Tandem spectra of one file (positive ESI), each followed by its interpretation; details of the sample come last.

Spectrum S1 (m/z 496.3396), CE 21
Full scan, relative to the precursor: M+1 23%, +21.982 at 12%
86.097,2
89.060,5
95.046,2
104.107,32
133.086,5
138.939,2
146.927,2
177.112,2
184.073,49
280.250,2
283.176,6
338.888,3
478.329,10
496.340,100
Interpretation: lysophosphatidylcholine; LPC 16:0; C24H50NO7P; [M+H]+. Retention time: 299 s.
Peaks:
  496.340: C24H51NO7P+ (precursor)
  478.329: C24H49NO6P+ (loss of H2O)
  184.073: C5H15NO4P+
  104.107: C5H14NO+
  86.097: C5H12N+

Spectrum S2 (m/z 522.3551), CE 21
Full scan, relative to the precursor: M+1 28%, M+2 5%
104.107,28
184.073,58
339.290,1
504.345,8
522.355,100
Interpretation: Level 3: LPC 18:1 | C26H52NO7P | [M+H]+. Retention time: 289 s.
Peaks:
  522.355: C26H53NO7P+ (precursor)
  504.345: C26H51NO6P+ (loss of H2O)
  184.073: C5H15NO4P+
  104.107: C5H14NO+

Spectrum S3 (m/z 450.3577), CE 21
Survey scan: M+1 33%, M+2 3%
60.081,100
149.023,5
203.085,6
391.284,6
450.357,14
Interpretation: The ion is C27H48NO4+. Retention time: 296 s.
Peaks:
  450.357: C27H48NO4+ (precursor)
  391.284: C24H39O4+ (loss of C3H9N)
  149.023: C8H5O3+
  60.081: C3H10N+

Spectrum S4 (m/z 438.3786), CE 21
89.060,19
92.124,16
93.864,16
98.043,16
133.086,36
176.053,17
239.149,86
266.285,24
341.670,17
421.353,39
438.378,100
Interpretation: C23H52NO6+; most likely C23H48O6 as [M+NH4]+. No structure assigned. Class: Organooxygen compounds. Retention time: 304 s.
Peaks:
  438.378: C23H52NO6+ (precursor)
  421.353: C23H49O6+ (loss of NH3)
  239.149: C10H23O6+ (loss of C13H29N)
Structure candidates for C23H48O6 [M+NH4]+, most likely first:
  2-[2-[2-[2-(2-tridecoxyethoxy)ethoxy]ethoxy]ethoxy]ethanol, CCCCCCCCCCCCCOCCOCCOCCOCCOCCO (15%)
  CCCCCCCCCCCC(C)OCCOCCOCCOCCOCCO (in silico) (8%)
  CC(C)CC(C)CCCC(C)CCOCCOCCOCCOCCOCCO (3%)
  not listed (74%)

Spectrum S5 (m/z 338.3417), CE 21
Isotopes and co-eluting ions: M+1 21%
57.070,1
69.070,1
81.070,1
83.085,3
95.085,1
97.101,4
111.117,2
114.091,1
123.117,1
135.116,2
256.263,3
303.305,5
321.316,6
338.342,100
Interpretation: The ion is C22H44NO+. Class: Fatty Acyls. Retention time: 302 s.
Peaks:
  338.342: C22H44NO+ (precursor)
  321.316: C22H41O+ (loss of NH3)
  303.305: C22H39+ (loss of H2O + NH3)
  256.263: C16H34NO+ (loss of C6H10)
  135.116: C10H15+
  123.117: C9H15+
  114.091: C6H12NO+
  111.117: C8H15+
  97.101: C7H13+
  95.085: C7H11+
  83.085: C6H11+
  81.070: C6H9+
  69.070: C5H9+
  57.070: C4H9+

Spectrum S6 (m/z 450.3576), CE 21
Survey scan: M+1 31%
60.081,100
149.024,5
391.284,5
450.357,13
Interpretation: The ion is C27H48NO4+. Retention time: 305 s.
Peaks:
  450.357: C27H48NO4+ (precursor)
  391.284: C24H39O4+ (loss of C3H9N)
  149.024: C8H5O3+
  60.081: C3H10N+

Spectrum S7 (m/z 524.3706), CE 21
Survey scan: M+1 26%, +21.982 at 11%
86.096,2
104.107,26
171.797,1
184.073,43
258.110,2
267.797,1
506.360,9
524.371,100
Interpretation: Fragments are those of a lysophosphatidylcholine. Mass fits LPC 18:0, C26H54NO7P, as [M+H]+. The spectrum gives chain length, not branching or attachment site. Retention time: 305 s.
Peaks:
  524.371: C26H55NO7P+ (precursor)
  506.360: C26H53NO6P+ (loss of H2O)
  258.110: C8H21NO6P+
  184.073: C5H15NO4P+
  104.107: C5H14NO+

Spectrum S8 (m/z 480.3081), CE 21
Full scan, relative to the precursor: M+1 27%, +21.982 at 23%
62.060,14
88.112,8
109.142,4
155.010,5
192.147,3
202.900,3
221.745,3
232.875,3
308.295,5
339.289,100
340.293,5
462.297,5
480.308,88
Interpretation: LPE 18:1, C23H46NO7P, [M+H]+; lysophosphatidylethanolamine by its class-specific fragments. Retention time: 290 s.
Peaks:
  480.308: C23H47NO7P+ (precursor)
  462.297: C23H45NO6P+ (loss of H2O)
  339.289: C21H39O3+ (loss of C2H8NO4P)
  308.295: C20H38NO+ (loss of C3H9O6P)
  155.010: C3H8O5P+
  88.112: C5H14N+
  62.060: C2H8NO+

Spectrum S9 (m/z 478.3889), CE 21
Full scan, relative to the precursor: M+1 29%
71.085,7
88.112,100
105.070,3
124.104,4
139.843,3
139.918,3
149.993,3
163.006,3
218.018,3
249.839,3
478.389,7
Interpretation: The ion is C29H52NO4+. Retention time: 274 s.
Peaks:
  478.389: C29H52NO4+ (precursor)
  88.112: C5H14N+
  71.085: C5H11+

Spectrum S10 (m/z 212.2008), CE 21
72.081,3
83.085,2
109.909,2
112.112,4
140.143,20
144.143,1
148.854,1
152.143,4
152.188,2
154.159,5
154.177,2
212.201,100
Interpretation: The ion is C13H26NO+. Retention time: 302 s.
Peaks:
  212.201: C13H26NO+ (precursor)
  154.159: C10H20N+ (loss of C3H6O)
  152.143: C10H18N+ (loss of C3H8O)
  140.143: C9H18N+ (loss of C4H8O)
  112.112: C7H14N+ (loss of C6H12O)
  83.085: C6H11+ (loss of C7H15NO)
  72.081: C4H10N+ (loss of C9H16O)

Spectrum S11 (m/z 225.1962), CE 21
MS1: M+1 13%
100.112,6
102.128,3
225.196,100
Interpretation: Best structure, with high confidence: Dicyclohexylurea, O=C(NC1CCCCC1)NC1CCCCC1 (C13H24N2O, [M+H]+). Class: Organic carbonic acids and derivatives. Retention time: 301 s.
Peaks:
  225.196: C13H25N2O+ (precursor)
  102.128: C6H16N+ (loss of C7H9NO)
  100.112: C6H14N+ (*NC1CCCCC1)
Structure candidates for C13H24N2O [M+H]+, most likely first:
  Dicyclohexylurea, O=C(NC1CCCCC1)NC1CCCCC1 (92%)
  not listed (8%)

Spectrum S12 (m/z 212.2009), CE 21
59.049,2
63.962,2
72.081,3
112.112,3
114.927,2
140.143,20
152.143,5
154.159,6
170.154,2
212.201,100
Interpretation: The ion is C13H26NO+. Retention time: 283 s.
Peaks:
  212.201: C13H26NO+ (precursor)
  170.154: C10H20NO+ (loss of C3H6)
  154.159: C10H20N+ (loss of C3H6O)
  152.143: C10H18N+ (loss of C3H8O)
  140.143: C9H18N+ (loss of C4H8O)
  112.112: C7H14N+ (loss of C6H12O)
  72.081: C4H10N+ (loss of C9H16O)
  59.049: C3H7O+ (loss of C10H19N)

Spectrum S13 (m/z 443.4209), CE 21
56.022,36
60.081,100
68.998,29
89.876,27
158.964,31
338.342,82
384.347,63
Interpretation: The ion is C26H55N2O3+. Retention time: 307 s.
Peaks:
  384.347: C23H46NO3+ (loss of C3H9N)
  338.342: C22H44NO+ (loss of C4H11NO2)
  60.081: C3H10N+

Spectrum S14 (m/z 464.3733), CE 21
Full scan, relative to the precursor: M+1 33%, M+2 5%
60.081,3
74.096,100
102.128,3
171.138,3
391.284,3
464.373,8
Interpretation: Ion formula probably C28H50NO4+. Retention time: 288 s.
Peaks:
  464.373: C28H50NO4+ (precursor)
  74.096: C4H12N+

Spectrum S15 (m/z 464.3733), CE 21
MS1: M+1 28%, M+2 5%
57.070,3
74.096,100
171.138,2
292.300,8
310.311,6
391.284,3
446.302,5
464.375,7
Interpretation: Ion formula probably C28H50NO4+. Retention time: 297 s.
Peaks:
  464.375: C28H50NO4+ (precursor)
  310.311: C20H40NO+ (loss of C8H10O3)
  292.300: C20H38N+ (loss of C8H12O4)
  74.096: C4H12N+

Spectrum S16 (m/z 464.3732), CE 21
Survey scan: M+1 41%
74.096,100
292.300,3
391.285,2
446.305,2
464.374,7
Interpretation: Ion formula probably C28H50NO4+. Retention time: 306 s.
Peaks:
  464.374: C28H50NO4+ (precursor)
  74.096: C4H12N+

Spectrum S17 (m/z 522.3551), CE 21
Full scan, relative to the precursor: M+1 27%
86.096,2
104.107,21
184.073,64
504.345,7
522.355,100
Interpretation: LPC 18:1, C26H52NO7P, [M+H]+; lysophosphatidylcholine by its class-specific fragments. Retention time: 298 s.
Peaks:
  522.355: C26H53NO7P+ (precursor)
  504.345: C26H51NO6P+ (loss of H2O)
  184.073: C5H15NO4P+
  104.107: C5H14NO+

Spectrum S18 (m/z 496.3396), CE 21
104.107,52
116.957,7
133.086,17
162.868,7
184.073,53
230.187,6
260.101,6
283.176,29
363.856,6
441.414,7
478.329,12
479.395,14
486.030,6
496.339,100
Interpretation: The ion is C24H51NO7P+. Class: Glycerophospholipids. Retention time: 308 s.
Peaks:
  496.339: C24H51NO7P+ (precursor)
  478.329: C24H49NO6P+ (loss of H2O)
  184.073: C5H15NO4P+
  104.107: C5H14NO+

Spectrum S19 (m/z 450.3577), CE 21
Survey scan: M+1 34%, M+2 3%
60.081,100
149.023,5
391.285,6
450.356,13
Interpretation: The ion is C27H48NO4+. Retention time: 287 s.
Peaks:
  450.356: C27H48NO4+ (precursor)
  391.285: C24H39O4+ (loss of C3H9N)
  149.023: C8H5O3+
  60.081: C3H10N+

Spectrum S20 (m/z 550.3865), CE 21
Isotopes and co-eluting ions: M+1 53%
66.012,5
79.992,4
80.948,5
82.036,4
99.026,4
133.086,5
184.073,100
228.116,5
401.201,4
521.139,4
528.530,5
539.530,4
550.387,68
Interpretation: C28H57NO7P+; most likely C28H56NO7P as [M+H]+. No structure assigned. Class: Glycerophospholipids. Retention time: 309 s.
Peaks:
  550.387: C28H57NO7P+ (precursor)
  184.073: C5H15NO4P+

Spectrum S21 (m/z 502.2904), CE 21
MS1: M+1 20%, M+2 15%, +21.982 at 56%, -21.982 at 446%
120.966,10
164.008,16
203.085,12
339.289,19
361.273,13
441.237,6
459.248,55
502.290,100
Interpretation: [M+Na]+ of C23H46NO7P. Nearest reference: LPE 18:1; the fit is partial. Belongs to lysophosphatidylethanolamine. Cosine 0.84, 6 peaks. Retention time: 283 s.
Peaks:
  502.290: C23H46NNaO7P+ (precursor)
  459.248: C21H41NaO7P+ (loss of C2H5N)
  441.237: C21H39NaO6P+ (loss of C2H7NO)
  339.289: C21H39O3+ (loss of C2H7NNaO4P)
  164.008: C2H8NNaO4P+

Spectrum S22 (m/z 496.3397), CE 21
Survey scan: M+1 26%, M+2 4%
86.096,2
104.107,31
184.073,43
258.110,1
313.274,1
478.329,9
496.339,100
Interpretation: LPC 16:0, C24H50NO7P, [M+H]+; lysophosphatidylcholine by its class-specific fragments. Retention time: 281 s.
Peaks:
  496.339: C24H51NO7P+ (precursor)
  478.329: C24H49NO6P+ (loss of H2O)
  184.073: C5H15NO4P+
  104.107: C5H14NO+

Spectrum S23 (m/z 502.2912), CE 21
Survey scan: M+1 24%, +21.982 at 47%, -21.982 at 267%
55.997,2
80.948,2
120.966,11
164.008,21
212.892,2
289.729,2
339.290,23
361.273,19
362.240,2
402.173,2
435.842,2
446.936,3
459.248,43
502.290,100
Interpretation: C23H46NNaO7P+; most likely C23H46NO7P as [M+Na]+. No structure assigned. Class: Glycerophospholipids. Retention time: 275 s.
Peaks:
  502.290: C23H46NNaO7P+ (precursor)
  459.248: C21H41NaO7P+ (loss of C2H5N)
  339.290: C21H39O3+ (loss of C2H7NNaO4P)
  164.008: C2H8NNaO4P+

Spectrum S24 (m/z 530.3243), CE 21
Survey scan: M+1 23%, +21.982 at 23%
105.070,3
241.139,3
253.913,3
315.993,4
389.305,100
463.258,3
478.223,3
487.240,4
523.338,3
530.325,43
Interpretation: Fragments are those of a lysophosphatidylethanolamine. Mass fits LPE 22:4, C27H48NO7P, as [M+H]+. Retention time: 291 s.
Peaks:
  530.325: C27H49NO7P+ (precursor)
  389.305: C25H41O3+ (loss of C2H8NO4P)

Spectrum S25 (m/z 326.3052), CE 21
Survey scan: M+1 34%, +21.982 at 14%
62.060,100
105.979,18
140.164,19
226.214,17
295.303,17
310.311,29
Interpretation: Lipid: NAE 18:1 (C20H39NO2, [M+H]+). Retention time: 308 s.
Peaks:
  62.060: C2H8NO+

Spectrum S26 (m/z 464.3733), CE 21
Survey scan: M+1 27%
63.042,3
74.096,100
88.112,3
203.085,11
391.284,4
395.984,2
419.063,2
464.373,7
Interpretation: Ion formula probably C28H50NO4+. Class: Steroids and steroid derivatives. Retention time: 280 s.
Peaks:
  464.373: C28H50NO4+ (precursor)
  391.284: C24H39O4+ (loss of C4H11N)
  74.096: C4H12N+

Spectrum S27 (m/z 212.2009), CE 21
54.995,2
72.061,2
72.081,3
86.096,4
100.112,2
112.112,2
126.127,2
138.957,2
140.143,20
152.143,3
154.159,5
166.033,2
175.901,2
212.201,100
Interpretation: The ion is C13H26NO+. Retention time: 292 s.
Peaks:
  212.201: C13H26NO+ (precursor)
  154.159: C10H20N+ (loss of C3H6O)
  152.143: C10H18N+ (loss of C3H8O)
  140.143: C9H18N+ (loss of C4H8O)
  126.127: C8H16N+ (loss of C5H10O)
  112.112: C7H14N+ (loss of C6H12O)
  100.112: C6H14N+ (loss of C7H12O)
  86.096: C5H12N+ (loss of C8H14O)
  72.081: C4H10N+ (loss of C9H16O)

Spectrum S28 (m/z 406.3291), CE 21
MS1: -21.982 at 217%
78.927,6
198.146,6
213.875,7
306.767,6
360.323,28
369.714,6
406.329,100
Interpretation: The ion is C23H45NNaO3+. Another ion of the same compound would help confirm this. Retention time: 299 s.
Peaks:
  406.329: C23H45NNaO3+ (precursor)
  360.323: C22H43NNaO+ (loss of CH2O2)
  198.146: C9H21NNaO2+

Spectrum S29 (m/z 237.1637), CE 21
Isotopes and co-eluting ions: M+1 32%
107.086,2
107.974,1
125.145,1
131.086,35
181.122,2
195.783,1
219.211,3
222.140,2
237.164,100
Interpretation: The ion is C18H21+. Retention time: 282 s.
Peaks:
  237.164: C18H21+ (precursor)
  131.086: C10H11+ (loss of C8H10)
  107.086: C8H11+ (loss of C10H10)
Structure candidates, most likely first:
  1,1-bis(3,5-dimethylphenyl)ethanol, Cc1cc(C)cc(C(C)(O)c2cc(C)cc(C)c2)c1 as [M+H-H2O]+ (8%)
  4-[1-(3,4-dimethylphenyl)ethenyl]-1,2-dimethylbenzene, C=C(c1ccc(C)c(C)c1)c1ccc(C)c(C)c1 as [M+H]+ (5%)
  1-[1-(3,5-dimethylphenyl)ethenyl]-3,5-dimethylbenzene, C=C(c1cc(C)cc(C)c1)c1cc(C)cc(C)c1 as [M+H]+ (4%)
  1,1-bis(2,5-dimethylphenyl)ethanol, Cc1ccc(C)c(C(C)(O)c2cc(C)ccc2C)c1 as [M+H-H2O]+ (3%)
  not listed (80%)

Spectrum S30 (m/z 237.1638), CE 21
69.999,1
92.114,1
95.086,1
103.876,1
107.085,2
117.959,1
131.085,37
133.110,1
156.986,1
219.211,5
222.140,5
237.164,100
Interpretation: The ion is C18H21+. Retention time: 300 s.
Peaks:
  237.164: C18H21+ (precursor)
  222.140: C17H18+•
  131.085: C10H11+ (loss of C8H10)
  107.085: C8H11+ (loss of C10H10)
Structure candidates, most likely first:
  1,1-bis(3,5-dimethylphenyl)ethanol, Cc1cc(C)cc(C(C)(O)c2cc(C)cc(C)c2)c1 as [M+H-H2O]+ (8%)
  4-[1-(3,4-dimethylphenyl)ethenyl]-1,2-dimethylbenzene, C=C(c1ccc(C)c(C)c1)c1ccc(C)c(C)c1 as [M+H]+ (5%)
  1-[1-(3,5-dimethylphenyl)ethenyl]-3,5-dimethylbenzene, C=C(c1cc(C)cc(C)c1)c1cc(C)cc(C)c1 as [M+H]+ (4%)
  1,1-bis(2,5-dimethylphenyl)ethanol, Cc1ccc(C)c(C(C)(O)c2cc(C)ccc2C)c1 as [M+H-H2O]+ (3%)
  not listed (80%)

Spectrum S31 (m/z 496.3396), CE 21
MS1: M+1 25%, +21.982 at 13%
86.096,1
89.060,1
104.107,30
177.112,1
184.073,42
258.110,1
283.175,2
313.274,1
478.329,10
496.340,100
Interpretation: lysophosphatidylcholine; LPC 16:0; C24H50NO7P; [M+H]+. The spectrum gives chain length, not branching or attachment site. Retention time: 290 s.
Peaks:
  496.340: C24H51NO7P+ (precursor)
  478.329: C24H49NO6P+ (loss of H2O)
  184.073: C5H15NO4P+
  104.107: C5H14NO+

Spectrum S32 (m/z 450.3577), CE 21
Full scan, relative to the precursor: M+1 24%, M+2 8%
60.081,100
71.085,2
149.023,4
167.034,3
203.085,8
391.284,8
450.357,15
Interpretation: The ion is C27H48NO4+. Retention time: 278 s.
Peaks:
  450.357: C27H48NO4+ (precursor)
  391.284: C24H39O4+ (loss of C3H9N)
  149.023: C8H5O3+
  60.081: C3H10N+

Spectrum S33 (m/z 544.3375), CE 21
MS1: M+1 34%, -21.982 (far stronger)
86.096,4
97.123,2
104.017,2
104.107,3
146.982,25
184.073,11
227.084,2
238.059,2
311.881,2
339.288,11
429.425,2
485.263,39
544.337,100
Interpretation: The ion is C26H52NNaO7P+. Class: Glycerophospholipids. Retention time: 275 s.
Peaks:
  544.337: C26H52NNaO7P+ (precursor)
  485.263: C23H43NaO7P+ (loss of C3H9N)
  339.288: C21H39O3+
  146.982: C2H5NaO4P+
  104.107: C5H14NO+
  86.096: C5H12N+

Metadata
Source: Homo sapiens; human cytomegalovirus
Instrument: Thermo Orbitrap Exploris 240
Study design: Human foreskin fibroblasts infected with HCMV were treated with the viral DNA synthesis inhibitor phosphonoacetic acid or water vehicle. The study tests whether late viral gene expression is required for the increase in phosphatidylcholine lipids seen in infection.
Strain: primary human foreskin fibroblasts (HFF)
Method: positive mode, reversed phase C18
Treatment: HCMV infection with vehicle (water)
Material: cultured primary fibroblast cells
Time: 72 hours post infection
Study: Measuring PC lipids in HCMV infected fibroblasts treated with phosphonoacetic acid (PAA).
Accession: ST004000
